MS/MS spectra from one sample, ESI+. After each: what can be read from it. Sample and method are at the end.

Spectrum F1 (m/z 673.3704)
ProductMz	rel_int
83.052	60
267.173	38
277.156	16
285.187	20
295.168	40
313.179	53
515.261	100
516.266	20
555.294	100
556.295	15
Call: Ion formula C36H53N2O10+; adduct and structure open. This ion alone may not settle the call. (p = 0.95). It comes off at 9.6 min.
Peak assignments: 313.179 = C20H25O3+ | 285.187 = C19H25O2+ | 267.173 = C19H23O+

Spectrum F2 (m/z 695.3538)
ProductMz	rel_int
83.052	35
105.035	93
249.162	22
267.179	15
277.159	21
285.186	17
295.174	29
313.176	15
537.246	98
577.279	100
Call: Ion formula C38H51N2O10+; adduct and structure open. This ion alone may not settle the call. (p = 0.92). It comes off at 9.8 min.
Peak assignments: 295.174 = C13H27O7+ | 285.186 = C19H25O2+ | 277.159 = C20H21O+ | 267.179 = C12H27O6+ | 249.162 = C19H21+ | 105.035 = C7H5O+

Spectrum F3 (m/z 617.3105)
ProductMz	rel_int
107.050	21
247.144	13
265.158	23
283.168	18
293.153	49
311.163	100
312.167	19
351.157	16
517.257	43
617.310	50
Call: Likely formula C35H46O8 ([M+Na]+, ion C35H46NaO8+). Class: Prenol lipids. This ion alone may not settle the call. (p = 0.92). It comes off at 10.0 min.
Peak assignments: 617.310 = precursor | 107.050 = C7H7O+

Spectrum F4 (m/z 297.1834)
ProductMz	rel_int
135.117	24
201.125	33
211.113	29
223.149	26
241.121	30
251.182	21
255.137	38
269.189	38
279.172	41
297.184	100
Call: Ion formula C20H25O2+; adduct and structure open. (p = 1.00). It comes off at 10.1 min.
Peak assignments: 297.184 = precursor | 279.172 = C20H23O+ loss of H2O | 269.189 = C19H25O+ loss of CO | 255.137 = C17H19O2+ loss of C3H6 | 251.182 = C19H23+ loss of CH2O2 | 241.121 = C16H17O2+ loss of C4H8 | 223.149 = C17H19+ loss of C3H6O2 | 211.113 = C15H15O+ loss of C5H10O | 201.125 = C14H17O+ loss of C6H8O | 135.117 = C10H15+

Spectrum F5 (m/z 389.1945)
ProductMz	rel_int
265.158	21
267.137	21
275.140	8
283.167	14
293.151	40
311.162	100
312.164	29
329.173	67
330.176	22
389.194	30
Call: Likely formula C22H28O6 ([M+H]+, ion C22H29O6+). (p = 0.91). It comes off at 10.1 min.
Peak assignments: 389.194 = precursor | 329.173 = C20H25O4+ loss of C2H4O2 | 311.162 = C20H23O3+ loss of C2H6O3 | 293.151 = C20H21O2+ loss of C2H8O4 | 283.167 = C19H23O2+ | 275.140 = C20H19O+ | 267.137 = C18H19O2+ | 265.158 = C19H21O+

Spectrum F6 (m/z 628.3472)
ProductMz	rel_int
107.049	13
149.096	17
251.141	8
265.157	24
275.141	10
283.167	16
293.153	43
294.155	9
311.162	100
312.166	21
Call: Likely formula C35H46O9 ([M+NH4]+, ion C35H50NO9+). Class: Prenol lipids. (p = 0.99). It comes off at 10.2 min.
Peak assignments: 311.162 = C20H23O3+ | 293.153 = C20H21O2+ | 283.167 = C19H23O2+ | 275.141 = C20H19O+ | 265.157 = C19H21O+ | 251.141 = C18H19O+ | 149.096 = C10H13O+ | 107.049 = C7H7O+

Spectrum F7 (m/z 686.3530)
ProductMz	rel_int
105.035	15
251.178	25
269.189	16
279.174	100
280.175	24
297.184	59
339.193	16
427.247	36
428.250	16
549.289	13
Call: Likely formula C37H48O11 ([M+NH4]+, ion C37H52NO11+). (p = 0.99). It comes off at 10.2 min.
Peak assignments: 549.289 = C33H41O7+ | 427.247 = C26H35O5+ | 339.193 = C22H27O3+ | 297.184 = C20H25O2+ | 279.174 = C20H23O+ | 269.189 = C19H25O+ | 251.178 = C19H23+ | 105.035 = C7H5O+

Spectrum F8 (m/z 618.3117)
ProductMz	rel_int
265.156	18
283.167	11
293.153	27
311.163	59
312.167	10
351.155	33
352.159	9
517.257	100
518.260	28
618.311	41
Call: No confident match or formula. It comes off at 10.3 min.

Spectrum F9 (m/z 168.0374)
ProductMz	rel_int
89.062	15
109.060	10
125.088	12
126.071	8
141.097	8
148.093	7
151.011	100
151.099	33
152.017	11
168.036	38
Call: No confident match or formula. It comes off at 10.3 min.

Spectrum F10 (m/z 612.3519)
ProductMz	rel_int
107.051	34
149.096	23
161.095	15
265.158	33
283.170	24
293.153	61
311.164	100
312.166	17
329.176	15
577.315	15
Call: Likely formula C35H46O8 ([M+NH4]+, ion C35H50NO8+). (p = 0.97). It comes off at 10.3 min.
Peak assignments: 577.315 = C35H45O7+ loss of H2O + NH3 | 329.176 = C20H25O4+ | 311.164 = C20H23O3+ | 293.153 = C20H21O2+ | 283.170 = C19H23O2+ | 265.158 = C19H21O+ | 161.095 = C11H13O+ | 149.096 = C10H13O+ | 107.051 = C7H7O+

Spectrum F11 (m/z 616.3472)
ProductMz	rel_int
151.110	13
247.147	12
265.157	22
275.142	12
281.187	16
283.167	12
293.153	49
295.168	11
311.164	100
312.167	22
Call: Likely formula C34H46O9 ([M+NH4]+, ion C34H50NO9+). (p = 0.96). It comes off at 10.4 min.
Peak assignments: 311.164 = C20H23O3+ | 295.168 = C20H23O2+ | 293.153 = C20H21O2+ | 283.167 = C19H23O2+ | 281.187 = C20H25O+ | 275.142 = C20H19O+ | 265.157 = C19H21O+ | 247.147 = C19H19+ | 151.110 = C10H15O+

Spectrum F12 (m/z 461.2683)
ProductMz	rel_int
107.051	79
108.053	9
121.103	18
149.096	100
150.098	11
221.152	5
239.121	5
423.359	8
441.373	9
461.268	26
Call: Ion formula C30H37O4+; adduct and structure open. This ion alone may not settle the call. (p = 0.94). It comes off at 10.5 min.
Peak assignments: 461.268 = precursor | 221.152 = C14H21O2+ | 149.096 = C10H13O+ | 121.103 = C9H13+ | 107.051 = C7H7O+

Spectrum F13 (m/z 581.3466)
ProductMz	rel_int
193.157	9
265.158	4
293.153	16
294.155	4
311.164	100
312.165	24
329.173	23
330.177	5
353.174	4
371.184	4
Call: Ion formula C35H49O7+; adduct and structure open. (p = 0.98). It comes off at 10.6 min.
Peak assignments: 353.174 = C22H25O4+ | 329.173 = C20H25O4+ | 311.164 = C20H23O3+ | 293.153 = C20H21O2+ | 193.157 = C13H21O+

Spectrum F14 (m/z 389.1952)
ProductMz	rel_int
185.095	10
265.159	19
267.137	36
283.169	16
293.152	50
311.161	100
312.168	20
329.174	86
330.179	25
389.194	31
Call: Likely formula C22H28O6 ([M+H]+, ion C22H29O6+). Class: Prenol lipids. (p = 0.92). It comes off at 10.6 min.
Peak assignments: 389.194 = precursor | 329.174 = C20H25O4+ loss of C2H4O2 | 311.161 = C20H23O3+ loss of C2H6O3 | 293.152 = C20H21O2+ loss of C2H8O4 | 283.169 = C19H23O2+ | 267.137 = C18H19O2+ | 265.159 = C19H21O+ | 185.095 = C13H13O+

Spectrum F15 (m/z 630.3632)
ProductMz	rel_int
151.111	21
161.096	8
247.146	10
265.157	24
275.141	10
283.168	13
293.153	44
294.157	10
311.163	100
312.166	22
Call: Likely formula C35H48O9 ([M+NH4]+, ion C35H52NO9+). Class: Prenol lipids. (p = 0.99). It comes off at 10.8 min.
Peak assignments: 311.163 = C20H23O3+ | 293.153 = C20H21O2+ | 283.168 = C19H23O2+ | 275.141 = C20H19O+ | 265.157 = C19H21O+ | 247.146 = C19H19+ | 161.096 = C11H13O+ | 151.111 = C10H15O+

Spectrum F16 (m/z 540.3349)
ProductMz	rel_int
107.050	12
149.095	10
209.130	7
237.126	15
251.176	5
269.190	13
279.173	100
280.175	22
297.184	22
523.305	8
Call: Likely formula C32H42O6 ([M+NH4]+, ion C32H46NO6+). (p = 0.98). It comes off at 11.0 min.
Peak assignments: 523.305 = C32H43O6+ loss of NH3 | 297.184 = C20H25O2+ | 279.173 = C20H23O+ | 269.190 = C19H25O+ | 251.176 = C19H23+ | 237.126 = C17H17O+ | 209.130 = C16H17+ | 149.095 = C10H13O+ | 107.050 = C7H7O+

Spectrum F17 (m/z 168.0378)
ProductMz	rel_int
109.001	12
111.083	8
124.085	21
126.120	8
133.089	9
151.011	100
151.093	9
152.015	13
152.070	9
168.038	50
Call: No annotation. It comes off at 11.3 min.

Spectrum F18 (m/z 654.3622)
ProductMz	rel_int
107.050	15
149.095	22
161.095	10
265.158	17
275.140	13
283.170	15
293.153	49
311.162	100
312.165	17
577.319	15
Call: Likely formula C37H48O9 ([M+NH4]+, ion C37H52NO9+). Class: Prenol lipids. (p = 0.99). It comes off at 11.3 min.
Peak assignments: 577.319 = C35H45O7+ loss of C2H7NO2 | 311.162 = C20H23O3+ | 293.153 = C20H21O2+ | 283.170 = C19H23O2+ | 275.140 = C20H19O+ | 265.158 = C19H21O+ | 161.095 = C11H13O+ | 149.095 = C10H13O+ | 107.050 = C7H7O+

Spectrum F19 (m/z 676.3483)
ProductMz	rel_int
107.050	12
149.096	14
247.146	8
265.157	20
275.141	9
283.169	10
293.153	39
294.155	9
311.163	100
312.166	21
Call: Likely formula C39H46O9 ([M+NH4]+, ion C39H50NO9+). (p = 0.98). It comes off at 11.4 min.
Peak assignments: 311.163 = C20H23O3+ | 293.153 = C20H21O2+ | 283.169 = C19H23O2+ | 275.141 = C20H19O+ | 265.157 = C19H21O+ | 247.146 = C19H19+ | 149.096 = C10H13O+ | 107.050 = C7H7O+

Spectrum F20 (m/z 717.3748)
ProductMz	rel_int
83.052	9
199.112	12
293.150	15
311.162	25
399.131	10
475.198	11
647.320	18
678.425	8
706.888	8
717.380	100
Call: Ion formula C41H53N2O9+; adduct and structure open. This ion alone may not settle the call. (p = 0.91). It comes off at 11.4 min.
Peak assignments: 717.380 = precursor | 647.320 = C38H47O9+ loss of C3H6N2 | 475.198 = C25H31O9+ | 399.131 = C24H19N2O4+ | 199.112 = C14H15O+

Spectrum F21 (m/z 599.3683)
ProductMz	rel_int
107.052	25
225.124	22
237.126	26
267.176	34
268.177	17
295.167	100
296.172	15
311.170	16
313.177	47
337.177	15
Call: Not annotated. It comes off at 11.5 min.

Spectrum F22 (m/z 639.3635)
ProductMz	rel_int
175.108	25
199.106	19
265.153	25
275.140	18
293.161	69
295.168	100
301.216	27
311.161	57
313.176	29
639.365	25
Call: Ion formula C36H51N2O8+; adduct and structure open. This ion alone may not settle the call. (p = 0.95). It comes off at 11.6 min.
Peak assignments: 639.365 = precursor | 301.216 = C20H29O2+ | 265.153 = C14H21N2O3+ | 199.106 = C9H15N2O3+ | 175.108 = C7H15N2O3+

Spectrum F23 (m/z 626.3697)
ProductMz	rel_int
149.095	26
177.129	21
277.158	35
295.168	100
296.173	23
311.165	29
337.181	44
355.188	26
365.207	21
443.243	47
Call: Likely formula C36H48O8 ([M+NH4]+, ion C36H52NO8+). (p = 0.91). It comes off at 11.6 min.
Peak assignments: 443.243 = C26H35O6+ | 365.207 = C24H29O3+ | 355.188 = C22H27O4+ | 311.165 = C20H23O3+ | 295.168 = C20H23O2+ | 277.158 = C20H21O+ | 149.095 = C10H13O+

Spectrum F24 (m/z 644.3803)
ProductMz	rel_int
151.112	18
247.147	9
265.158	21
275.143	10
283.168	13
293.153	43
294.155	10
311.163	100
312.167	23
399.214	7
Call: Likely formula C36H50O9 ([M+NH4]+, ion C36H54NO9+). (p = 0.99). It comes off at 11.6 min.
Peak assignments: 399.214 = C24H31O5+ | 311.163 = C20H23O3+ | 293.153 = C20H21O2+ | 283.168 = C19H23O2+ | 275.143 = C20H19O+ | 265.158 = C19H21O+ | 247.147 = C19H19+ | 151.112 = C10H15O+

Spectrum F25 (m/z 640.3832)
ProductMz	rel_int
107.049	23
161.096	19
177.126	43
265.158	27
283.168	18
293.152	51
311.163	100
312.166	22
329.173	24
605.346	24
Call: Likely formula C37H50O8 ([M+NH4]+, ion C37H54NO8+). (p = 0.99). It comes off at 11.7 min.
Peak assignments: 605.346 = C37H49O7+ loss of H2O + NH3 | 329.173 = C20H25O4+ | 311.163 = C20H23O3+ | 293.152 = C20H21O2+ | 283.168 = C19H23O2+ | 265.158 = C19H21O+ | 177.126 = C12H17O+ | 161.096 = C11H13O+ | 107.049 = C7H7O+

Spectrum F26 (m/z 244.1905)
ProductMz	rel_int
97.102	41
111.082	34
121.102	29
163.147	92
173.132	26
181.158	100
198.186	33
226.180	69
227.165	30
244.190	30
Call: Ion formula C13H26NO3+; adduct and structure open. (p = 0.98). It comes off at 11.9 min.
Peak assignments: 244.190 = precursor | 227.165 = C13H23O3+ loss of NH3 | 226.180 = C13H24NO2+ loss of H2O | 198.186 = C12H24NO+ loss of CH2O2 | 181.158 = C12H21O+ loss of CH5NO2 | 173.132 = C13H17+ loss of H9NO3 | 163.147 = C12H19+ loss of CH7NO3 | 121.102 = C9H13+ | 97.102 = C7H13+

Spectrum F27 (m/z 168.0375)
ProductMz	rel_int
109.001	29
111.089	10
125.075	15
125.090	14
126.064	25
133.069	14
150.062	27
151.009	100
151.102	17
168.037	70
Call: Unknown. It comes off at 12.0 min.

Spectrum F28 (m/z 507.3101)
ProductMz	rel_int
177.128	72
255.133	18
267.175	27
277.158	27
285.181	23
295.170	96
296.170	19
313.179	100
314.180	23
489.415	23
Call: Ion formula C32H43O5+; adduct and structure open. (p = 0.91). It comes off at 12.3 min.
Peak assignments: 313.179 = C20H25O3+ | 295.170 = C20H23O2+ | 285.181 = C19H25O2+ | 277.158 = C20H21O+ | 267.175 = C19H23O+ | 177.128 = C12H17O+

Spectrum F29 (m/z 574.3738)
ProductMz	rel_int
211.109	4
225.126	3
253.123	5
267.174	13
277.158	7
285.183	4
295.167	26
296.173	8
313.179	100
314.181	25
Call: Likely formula C33H48O7 ([M+NH4]+, ion C33H52NO7+). (p = 0.92). It comes off at 12.3 min.
Peak assignments: 313.179 = C20H25O3+ | 295.167 = C20H23O2+ | 285.183 = C19H25O2+ | 277.158 = C20H21O+ | 267.174 = C19H23O+ | 253.123 = C17H17O2+ | 211.109 = C15H15O+

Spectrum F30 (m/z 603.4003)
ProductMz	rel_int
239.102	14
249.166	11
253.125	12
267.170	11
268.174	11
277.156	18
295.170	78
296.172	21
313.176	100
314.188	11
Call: Ion formula C34H55N2O7+; adduct and structure open. This ion alone may not settle the call. (p = 0.97). It comes off at 12.5 min.
Peak assignments: 314.188 = C23H24N+ | 295.170 = C20H23O2+ | 268.174 = C11H26NO6+ | 267.170 = C14H23N2O3+ | 253.125 = C10H21O7+ | 249.166 = C19H21+ | 239.102 = C11H15N2O4+

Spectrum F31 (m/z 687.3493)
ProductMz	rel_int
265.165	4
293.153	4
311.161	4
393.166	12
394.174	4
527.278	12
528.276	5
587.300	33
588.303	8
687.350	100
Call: Likely formula C39H52O9 ([M+Na]+, ion C39H52NaO9+). Class: Prenol lipids. (p = 0.95). It comes off at 13.0 min.
Peak assignments: 687.350 = precursor | 265.165 = C12H25O6+

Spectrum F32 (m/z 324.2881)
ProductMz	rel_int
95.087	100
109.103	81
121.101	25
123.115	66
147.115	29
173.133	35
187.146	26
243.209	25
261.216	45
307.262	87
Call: Ion formula C20H38NO2+; adduct and structure open. (p = 0.92). It comes off at 13.4 min.
Peak assignments: 307.262 = C20H35O2+ loss of NH3 | 243.209 = C18H27+ loss of C2H11NO2 | 173.133 = C13H17+ | 123.115 = C9H15+ | 121.101 = C9H13+ | 109.103 = C8H13+ | 95.087 = C7H11+

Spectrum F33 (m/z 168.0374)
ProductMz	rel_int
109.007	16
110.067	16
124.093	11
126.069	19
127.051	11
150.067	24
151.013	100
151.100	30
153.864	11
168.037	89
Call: No confident match or formula. It comes off at 13.6 min.

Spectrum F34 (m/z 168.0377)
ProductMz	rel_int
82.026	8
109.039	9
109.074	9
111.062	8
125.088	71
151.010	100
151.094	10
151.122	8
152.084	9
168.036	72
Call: No confident match or formula. It comes off at 13.6 min.

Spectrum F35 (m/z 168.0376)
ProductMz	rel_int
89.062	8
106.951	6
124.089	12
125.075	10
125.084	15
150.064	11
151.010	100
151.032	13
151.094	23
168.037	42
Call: No annotation. It comes off at 13.6 min.

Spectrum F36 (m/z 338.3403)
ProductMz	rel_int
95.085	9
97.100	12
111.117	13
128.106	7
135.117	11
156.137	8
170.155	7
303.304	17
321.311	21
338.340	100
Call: Ion formula C22H44NO+; adduct and structure open. Class: Fatty Acyls. (p = 1.00). It comes off at 14.0 min.
Peak assignments: 338.340 = precursor | 321.311 = C22H41O+ loss of NH3 | 303.304 = C22H39+ loss of H2O + NH3 | 170.155 = C10H20NO+ | 156.137 = C9H18NO+ | 135.117 = C10H15+ | 128.106 = C7H14NO+ | 111.117 = C8H15+ | 97.100 = C7H13+ | 95.085 = C7H11+

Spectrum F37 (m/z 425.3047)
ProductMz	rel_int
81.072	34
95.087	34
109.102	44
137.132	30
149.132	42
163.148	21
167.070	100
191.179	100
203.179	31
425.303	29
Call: Ion formula C28H41O3+; adduct and structure open. (p = 1.00). It comes off at 14.0 min.
Peak assignments: 425.303 = precursor | 203.179 = C15H23+ | 191.179 = C14H23+ | 167.070 = C9H11O3+ | 163.148 = C12H19+ | 149.132 = C11H17+ | 137.132 = C10H17+ | 109.102 = C8H13+ | 95.087 = C7H11+
Ranked candidates for C28H40O3 [M+H]+: 0.26 COC1=CC(=O)C(C)=C(CC=C(C)CCC=C(C)CCC=C(C)CCC=C(C)C)C1=O | 0.74 something else

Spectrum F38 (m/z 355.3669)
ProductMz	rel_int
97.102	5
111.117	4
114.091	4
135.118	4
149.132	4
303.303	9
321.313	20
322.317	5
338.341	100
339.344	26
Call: Best ion formula, uncertain: C22H47N2O+. This ion alone may not settle the call. (p = 0.76). It comes off at 14.0 min.
Peak assignments: 338.341 = C22H44NO+ loss of NH3 | 149.132 = C11H17+ | 135.118 = C10H15+ | 97.102 = C7H13+

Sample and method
Instrument: Maxis II q-TOF
Preparation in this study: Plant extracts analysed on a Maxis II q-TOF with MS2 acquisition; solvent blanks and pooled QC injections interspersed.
This injection: run type: pooled QC
Study: Various plant parts
Accession: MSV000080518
